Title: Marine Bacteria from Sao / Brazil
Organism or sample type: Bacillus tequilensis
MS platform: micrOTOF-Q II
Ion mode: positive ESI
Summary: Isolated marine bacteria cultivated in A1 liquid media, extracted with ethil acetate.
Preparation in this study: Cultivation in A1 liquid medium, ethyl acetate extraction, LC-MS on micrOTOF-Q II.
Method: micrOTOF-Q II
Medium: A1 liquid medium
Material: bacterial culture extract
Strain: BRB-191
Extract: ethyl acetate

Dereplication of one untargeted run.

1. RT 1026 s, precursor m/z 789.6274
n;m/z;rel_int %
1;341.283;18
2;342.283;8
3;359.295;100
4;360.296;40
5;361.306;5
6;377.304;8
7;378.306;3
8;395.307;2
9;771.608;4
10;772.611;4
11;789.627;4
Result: Tentative composition C48H85O8+.
Peak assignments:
- m/z 341.283 C24H37O+
- m/z 359.295 C24H39O2+
- m/z 361.306 C24H41O2+
- m/z 377.304 C24H41O3+
- m/z 789.627 C48H85O8+ precursor

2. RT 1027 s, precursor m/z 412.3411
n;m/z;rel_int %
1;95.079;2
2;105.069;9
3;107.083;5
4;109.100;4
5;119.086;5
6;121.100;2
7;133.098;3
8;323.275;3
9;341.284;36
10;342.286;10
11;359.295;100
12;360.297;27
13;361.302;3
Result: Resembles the [M+NH4]+ spectrum of ChenoDeoxyCholic acid (CC(CCC(=O)O)C1CCC2C3C(O)CC4CC(O)CCC4(C)C3CCC12C, m/z 410.3265); the precursor differs by +H2. 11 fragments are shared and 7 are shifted. Likely C24H42O4, observed as [M+NH4]+. The formula is firmer than the structure.
Peak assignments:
- m/z 105.069 C8H9+
- m/z 107.083 C8H11+
- m/z 109.100 C8H13+
- m/z 119.086 C9H11+
- m/z 121.100 C9H13+
- m/z 323.275 C24H35+ loss of H11NO4
- m/z 341.284 C24H37O+ loss of H9NO3
- m/z 359.295 C24H39O2+ loss of 2 H2O + NH3

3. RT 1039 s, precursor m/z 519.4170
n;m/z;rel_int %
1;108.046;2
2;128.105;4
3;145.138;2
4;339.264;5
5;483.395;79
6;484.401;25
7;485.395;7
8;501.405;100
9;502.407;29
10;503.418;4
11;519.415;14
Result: Ion C31H55N2O4+, likely [M+H]+ of C31H54N2O4; structure open. Likely class: Steroids and steroid derivatives.
Peak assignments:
- m/z 339.264 C19H35N2O3+ loss of C12H20O
- m/z 483.395 C31H51N2O2+ loss of 2 H2O
- m/z 501.405 C31H53N2O3+ loss of H2O
- m/z 519.415 C31H55N2O4+ precursor
Chance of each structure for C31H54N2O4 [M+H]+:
- 16% CC(=O)NCCCCCNC(=O)CCC(C)C1CCC2C3CCC4CC(O)CCC4(C)C3CC(O)C12C (in silico)
- 84% other

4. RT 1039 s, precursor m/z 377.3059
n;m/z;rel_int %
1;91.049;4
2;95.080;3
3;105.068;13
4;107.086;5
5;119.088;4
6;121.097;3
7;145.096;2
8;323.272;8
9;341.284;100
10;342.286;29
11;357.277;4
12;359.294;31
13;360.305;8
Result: Composition C24H41O3+; not identified further.
Peak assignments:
- m/z 105.068 C8H9+
- m/z 107.086 C8H11+
- m/z 323.272 C24H35+ loss of 3 H2O
- m/z 341.284 C24H37O+ loss of 2 H2O
- m/z 359.294 C24H39O2+ loss of H2O

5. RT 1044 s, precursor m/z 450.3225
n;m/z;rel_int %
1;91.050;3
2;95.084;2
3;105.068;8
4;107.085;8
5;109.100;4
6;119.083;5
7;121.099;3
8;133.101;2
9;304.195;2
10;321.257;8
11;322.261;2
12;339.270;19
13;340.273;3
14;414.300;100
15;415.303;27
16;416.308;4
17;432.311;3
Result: Composition C26H44NO5+; not identified further.
Peak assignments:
- m/z 105.068 C8H9+
- m/z 107.085 C8H11+
- m/z 109.100 C8H13+
- m/z 119.083 C9H11+
- m/z 321.257 C24H33+ loss of C2H11NO5
- m/z 339.270 C24H35O+ loss of C2H9NO4
- m/z 414.300 C26H40NO3+ loss of 2 H2O

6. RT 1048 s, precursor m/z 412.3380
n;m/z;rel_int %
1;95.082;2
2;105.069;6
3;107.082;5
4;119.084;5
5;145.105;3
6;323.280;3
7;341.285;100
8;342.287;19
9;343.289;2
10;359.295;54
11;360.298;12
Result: Ion C24H46NO4+, likely [M+NH4]+ of C24H42O4; structure open. Likely class: Steroids and steroid derivatives.
Peak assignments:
- m/z 105.069 C8H9+
- m/z 119.084 C9H11+
- m/z 341.285 C24H37O+ loss of H9NO3
- m/z 359.295 C24H39O2+ loss of 2 H2O + NH3
Chance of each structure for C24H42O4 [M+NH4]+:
- 22% 5beta-Cholane-3alpha,7alpha,12alpha,24-tetrol, CC(CCCO)C1CCC2C3C(O)CC4CC(O)CCC4(C)C3CC(O)C12C
- 3% 5beta-Cholane-3alpha,7alpha,23,24-tetrol, CC(CC(O)CO)C1CCC2C3C(O)CC4CC(O)CCC4(C)C3CCC12C
- 75% other

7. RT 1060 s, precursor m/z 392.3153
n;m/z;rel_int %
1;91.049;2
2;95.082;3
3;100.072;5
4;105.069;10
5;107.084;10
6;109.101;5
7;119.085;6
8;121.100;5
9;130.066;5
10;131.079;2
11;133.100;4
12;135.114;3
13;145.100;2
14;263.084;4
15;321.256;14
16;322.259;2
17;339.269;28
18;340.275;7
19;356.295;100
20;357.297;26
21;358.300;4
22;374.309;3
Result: Composition C24H42NO3+; not identified further.
Peak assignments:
- m/z 105.069 C8H9+
- m/z 107.084 C8H11+
- m/z 109.101 C8H13+
- m/z 119.085 C9H11+
- m/z 121.100 C9H13+
- m/z 130.066 C9H8N+
- m/z 321.256 C24H33+ loss of H9NO3
- m/z 339.269 C24H35O+ loss of 2 H2O + NH3
- m/z 356.295 C24H38NO+ loss of 2 H2O

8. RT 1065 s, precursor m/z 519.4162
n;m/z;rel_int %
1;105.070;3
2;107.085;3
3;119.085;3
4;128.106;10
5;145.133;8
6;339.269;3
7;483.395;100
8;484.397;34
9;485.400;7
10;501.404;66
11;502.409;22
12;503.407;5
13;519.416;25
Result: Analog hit: Lys-DCA | CC(CCC(=O)NC(CCCCN)C(=O)O)C1CCC2C3CCC4CC(O)CCC4(C)C3CC(O)C12C | [M+H]+ | delta -1.9793 | +CH2 -O. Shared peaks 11, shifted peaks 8. Formula C31H54N2O4, [M+H]+. The scaffold is a hypothesis.
Peak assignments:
- m/z 107.085 C8H11+
- m/z 119.085 C9H11+
- m/z 128.106 C7H14NO+
- m/z 145.133 C7H17N2O+
- m/z 483.395 C31H51N2O2+ loss of 2 H2O
- m/z 501.404 C31H53N2O3+ loss of H2O
- m/z 519.416 C31H55N2O4+ precursor

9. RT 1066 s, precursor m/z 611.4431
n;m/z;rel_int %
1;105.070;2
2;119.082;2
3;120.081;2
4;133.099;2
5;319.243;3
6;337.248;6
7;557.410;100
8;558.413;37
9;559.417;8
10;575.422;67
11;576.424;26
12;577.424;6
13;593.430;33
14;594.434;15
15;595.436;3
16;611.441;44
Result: Ion C37H59N2O5+, likely [M+H]+ of C37H58N2O5; structure open. Likely class: Steroids and steroid derivatives.
Peak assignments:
- m/z 557.410 C37H53N2O2+ loss of 3 H2O
- m/z 575.422 C37H55N2O3+ loss of 2 H2O
- m/z 593.430 C37H57N2O4+ loss of H2O
- m/z 611.441 C37H59N2O5+ precursor
Chance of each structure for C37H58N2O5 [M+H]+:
- 15% CC(CCC(=O)NCCCCCNC(=O)Cc1ccccc1)C1CCC2C3C(O)CC4CC(O)CCC4(C)C3CC(O)C12C (in silico)
- 5% Cc1ccc(C(=O)NCCCCCNC(=O)CCC(C)C2CCC3C4C(O)CC5CC(O)CCC5(C)C4CC(O)C23C)cc1 (in silico)
- 80% other

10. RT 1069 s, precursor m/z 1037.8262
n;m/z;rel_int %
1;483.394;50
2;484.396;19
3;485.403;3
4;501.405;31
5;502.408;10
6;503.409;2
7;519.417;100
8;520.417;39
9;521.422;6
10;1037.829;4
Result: Composition C62H109N4O8+; not identified further. This ion alone may not settle the call.

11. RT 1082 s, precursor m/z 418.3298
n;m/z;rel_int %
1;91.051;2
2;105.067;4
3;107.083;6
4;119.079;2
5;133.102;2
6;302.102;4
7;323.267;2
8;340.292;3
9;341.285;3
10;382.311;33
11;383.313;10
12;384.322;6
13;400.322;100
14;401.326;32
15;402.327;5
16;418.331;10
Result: Ion C26H44NO3+, likely [M+H]+ of C26H43NO3; structure open.
Peak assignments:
- m/z 382.311 C26H40NO+ loss of 2 H2O
- m/z 400.322 C26H42NO2+ loss of H2O
- m/z 418.331 C26H44NO3+ precursor

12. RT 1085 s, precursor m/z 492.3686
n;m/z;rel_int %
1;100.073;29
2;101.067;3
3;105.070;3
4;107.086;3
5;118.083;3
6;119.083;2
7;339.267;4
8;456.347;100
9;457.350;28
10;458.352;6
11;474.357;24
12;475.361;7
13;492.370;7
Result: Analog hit: Lys-DCA | CC(CCC(=O)NC(CCCCN)C(=O)O)C1CCC2C3CCC4CC(O)CCC4(C)C3CC(O)C12C | [M+H]+ | delta -29.0265 | -CH3N. 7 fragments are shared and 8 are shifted. So [M+H]+ of C29H49NO5. The formula is firmer than the structure.
Peak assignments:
- m/z 107.086 C8H11+
- m/z 119.083 C9H11+
- m/z 456.347 C29H46NO3+ loss of 2 H2O
- m/z 474.357 C29H48NO4+ loss of H2O
- m/z 492.370 C29H50NO5+ precursor

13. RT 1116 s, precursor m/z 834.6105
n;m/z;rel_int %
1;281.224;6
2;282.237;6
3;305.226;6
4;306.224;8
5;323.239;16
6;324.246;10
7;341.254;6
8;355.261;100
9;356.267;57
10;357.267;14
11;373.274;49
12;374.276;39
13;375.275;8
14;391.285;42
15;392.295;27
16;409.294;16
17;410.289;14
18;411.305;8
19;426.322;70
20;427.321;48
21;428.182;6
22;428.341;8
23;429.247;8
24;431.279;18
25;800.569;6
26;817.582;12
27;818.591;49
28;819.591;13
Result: Composition C48H84NO10+; not identified further. Likely class: Steroids and steroid derivatives.
Peak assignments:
- m/z 281.224 C21H29+
- m/z 305.226 C23H29+
- m/z 306.224 C15H32NO5+
- m/z 323.239 C16H35O6+
- m/z 355.261 C24H35O2+
- m/z 373.274 C24H37O3+
- m/z 391.285 C24H39O4+
- m/z 409.294 C24H41O5+
- m/z 410.289 C23H40NO5+
- m/z 426.322 C24H44NO5+
- m/z 427.321 C28H43O3+
- m/z 429.247 C22H37O8+
- m/z 431.279 C26H39O5+
- m/z 800.569 C47H78NO9+ loss of CH6O
- m/z 817.582 C48H81O10+ loss of NH3

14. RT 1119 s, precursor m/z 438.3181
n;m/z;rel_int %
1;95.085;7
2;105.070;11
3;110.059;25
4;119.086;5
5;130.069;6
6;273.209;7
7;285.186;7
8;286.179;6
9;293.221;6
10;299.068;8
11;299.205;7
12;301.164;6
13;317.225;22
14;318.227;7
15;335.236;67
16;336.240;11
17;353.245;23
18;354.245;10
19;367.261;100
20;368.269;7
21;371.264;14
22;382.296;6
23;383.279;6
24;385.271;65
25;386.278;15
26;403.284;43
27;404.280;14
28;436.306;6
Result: Composition C25H44NO5+; not identified further.
Peak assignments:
- m/z 95.085 C7H11+
- m/z 105.070 C8H9+
- m/z 119.086 C9H11+
- m/z 335.236 C24H31O+ loss of CH13NO4
- m/z 353.245 C24H33O2+ loss of CH11NO3
- m/z 367.261 C25H35O2+ loss of H9NO3
- m/z 382.296 C22H40NO4+ loss of C3H4O
- m/z 383.279 C22H39O5+ loss of C3H5N
- m/z 385.271 C25H37O3+ loss of 2 H2O + NH3
- m/z 403.284 C25H39O4+ loss of H2O + NH3
- m/z 404.280 C24H38NO4+ loss of CH6O

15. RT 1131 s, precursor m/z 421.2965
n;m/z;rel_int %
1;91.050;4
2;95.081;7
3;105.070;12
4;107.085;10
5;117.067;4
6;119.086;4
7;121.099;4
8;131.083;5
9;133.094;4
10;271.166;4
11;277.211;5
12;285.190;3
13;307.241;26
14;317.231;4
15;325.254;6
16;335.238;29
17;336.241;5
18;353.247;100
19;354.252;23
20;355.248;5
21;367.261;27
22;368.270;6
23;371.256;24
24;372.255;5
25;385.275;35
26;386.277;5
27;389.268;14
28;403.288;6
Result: Composition C25H41O5+; not identified further.
Peak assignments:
- m/z 105.070 C8H9+
- m/z 107.085 C8H11+
- m/z 119.086 C9H11+
- m/z 121.099 C9H13+
- m/z 307.241 C23H31+ loss of C2H10O5
- m/z 317.231 C17H33O5+ loss of C8H8
- m/z 325.254 C23H33O+ loss of C2H8O4
- m/z 335.238 C24H31O+ loss of CH10O4
- m/z 353.247 C24H33O2+ loss of CH8O3
- m/z 355.248 C20H35O5+ loss of C5H6
- m/z 367.261 C25H35O2+ loss of 3 H2O
- m/z 371.256 C24H35O3+ loss of CH6O2
- m/z 385.275 C25H37O3+ loss of 2 H2O
- m/z 389.268 C24H37O4+ loss of CH4O

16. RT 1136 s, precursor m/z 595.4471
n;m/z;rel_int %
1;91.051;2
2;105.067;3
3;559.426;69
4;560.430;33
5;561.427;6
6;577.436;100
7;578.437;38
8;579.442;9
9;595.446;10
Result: Ion C37H59N2O4+, likely [M+H]+ of C37H58N2O4; structure open.
Peak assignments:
- m/z 559.426 C37H55N2O2+ loss of 2 H2O
- m/z 577.436 C37H57N2O3+ loss of H2O
- m/z 595.446 C37H59N2O4+ precursor
Chance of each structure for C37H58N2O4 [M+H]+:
- 14% CC(CCC(=O)NCCCCCNC(=O)Cc1ccccc1)C1CCC2C3CCC4CC(O)CCC4(C)C3CC(O)C12C (in silico)
- 86% other

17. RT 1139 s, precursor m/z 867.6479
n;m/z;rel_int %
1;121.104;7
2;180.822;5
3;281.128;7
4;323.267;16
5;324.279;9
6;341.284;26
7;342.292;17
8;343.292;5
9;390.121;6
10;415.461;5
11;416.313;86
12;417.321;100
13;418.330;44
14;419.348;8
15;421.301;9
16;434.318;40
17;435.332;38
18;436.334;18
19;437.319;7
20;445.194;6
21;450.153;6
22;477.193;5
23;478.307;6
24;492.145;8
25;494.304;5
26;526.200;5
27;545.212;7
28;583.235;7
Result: Composition C52H87N2O8+; not identified further.
Peak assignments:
- m/z 281.128 C17H17N2O2+
- m/z 323.267 C19H35N2O2+
- m/z 341.284 C24H37O+
- m/z 416.313 C26H42NO3+
- m/z 418.330 C26H44NO3+
- m/z 494.304 C27H44NO7+

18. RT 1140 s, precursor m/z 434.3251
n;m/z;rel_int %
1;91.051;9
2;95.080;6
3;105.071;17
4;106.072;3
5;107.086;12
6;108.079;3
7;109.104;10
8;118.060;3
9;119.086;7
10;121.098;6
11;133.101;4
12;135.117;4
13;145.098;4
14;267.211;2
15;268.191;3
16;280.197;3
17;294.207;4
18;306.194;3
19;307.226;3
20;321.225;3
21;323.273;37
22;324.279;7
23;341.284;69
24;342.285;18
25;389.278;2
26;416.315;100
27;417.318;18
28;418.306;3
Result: Composition C26H44NO4+; not identified further.
Peak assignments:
- m/z 105.071 C8H9+
- m/z 107.086 C8H11+
- m/z 119.086 C9H11+
- m/z 135.117 C10H15+
- m/z 294.207 C17H28NO3+ loss of C9H16O
- m/z 323.273 C24H35+ loss of C2H9NO4
- m/z 341.284 C24H37O+ loss of C2H7NO3
- m/z 416.315 C26H42NO3+ loss of H2O

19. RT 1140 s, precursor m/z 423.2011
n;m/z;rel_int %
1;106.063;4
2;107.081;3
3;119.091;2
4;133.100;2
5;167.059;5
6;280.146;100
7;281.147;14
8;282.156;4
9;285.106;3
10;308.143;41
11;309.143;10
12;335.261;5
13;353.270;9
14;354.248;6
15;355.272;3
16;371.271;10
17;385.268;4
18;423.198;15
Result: Ion C23H27N4O4+, likely [M+H]+ of C23H26N4O4; structure open. Likely class: Carboxylic acids and derivatives.
Peak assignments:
- m/z 167.059 C11H7N2+
- m/z 280.146 C17H18N3O+ loss of C6H9NO3
- m/z 423.198 C23H27N4O4+ precursor
Chance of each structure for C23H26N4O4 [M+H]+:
- 18% CCC(C)C(NC(=O)c1cc2c(cn1)[nH]c1ccccc12)C(=O)N1CCCC1C(=O)O
- 15% CC(C)CC(NC(=O)c1cc2c(cn1)[nH]c1ccccc12)C(=O)N1CCCC1C(=O)O
- 67% other

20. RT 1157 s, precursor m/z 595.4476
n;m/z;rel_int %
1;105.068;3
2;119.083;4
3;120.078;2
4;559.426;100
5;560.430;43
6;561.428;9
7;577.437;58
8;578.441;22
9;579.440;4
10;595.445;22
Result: Ion C37H59N2O4+, likely [M+H]+ of C37H58N2O4; structure open.
Peak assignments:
- m/z 559.426 C37H55N2O2+ loss of 2 H2O
- m/z 577.437 C37H57N2O3+ loss of H2O
- m/z 595.445 C37H59N2O4+ precursor
Chance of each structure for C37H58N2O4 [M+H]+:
- 14% CC(CCC(=O)NCCCCCNC(=O)Cc1ccccc1)C1CCC2C3CCC4CC(O)CCC4(C)C3CC(O)C12C (in silico)
- 86% other

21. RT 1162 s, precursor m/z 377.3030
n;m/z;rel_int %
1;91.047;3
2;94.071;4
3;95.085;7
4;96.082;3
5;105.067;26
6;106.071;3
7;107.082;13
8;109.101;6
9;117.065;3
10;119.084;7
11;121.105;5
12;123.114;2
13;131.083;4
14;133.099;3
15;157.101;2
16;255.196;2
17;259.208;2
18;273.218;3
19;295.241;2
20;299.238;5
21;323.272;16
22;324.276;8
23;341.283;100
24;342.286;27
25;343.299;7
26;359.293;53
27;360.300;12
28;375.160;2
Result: Composition C24H41O3+; not identified further.
Peak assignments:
- m/z 95.085 C7H11+
- m/z 109.101 C8H13+
- m/z 119.084 C9H11+
- m/z 299.238 C21H31O+ loss of C3H10O2
- m/z 323.272 C24H35+ loss of 3 H2O
- m/z 341.283 C24H37O+ loss of 2 H2O
- m/z 359.293 C24H39O2+ loss of H2O

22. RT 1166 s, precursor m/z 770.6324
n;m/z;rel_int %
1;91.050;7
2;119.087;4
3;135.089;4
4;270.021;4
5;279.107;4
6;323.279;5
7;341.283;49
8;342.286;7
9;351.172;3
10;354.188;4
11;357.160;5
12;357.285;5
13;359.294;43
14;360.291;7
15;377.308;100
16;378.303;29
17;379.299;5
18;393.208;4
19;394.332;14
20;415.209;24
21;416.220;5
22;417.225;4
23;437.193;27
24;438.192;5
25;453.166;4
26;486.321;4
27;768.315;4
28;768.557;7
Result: Composition C48H84NO6+; not identified further. This ion alone may not settle the call.
Peak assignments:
- m/z 119.087 C9H11+
- m/z 341.283 C24H37O+
- m/z 354.188 C18H28NO6+
- m/z 359.294 C24H39O2+
- m/z 360.291 C23H38NO2+
- m/z 379.299 C27H39O+
- m/z 394.332 C24H44NO3+
- m/z 415.209 C24H31O6+
- m/z 417.225 C24H33O6+
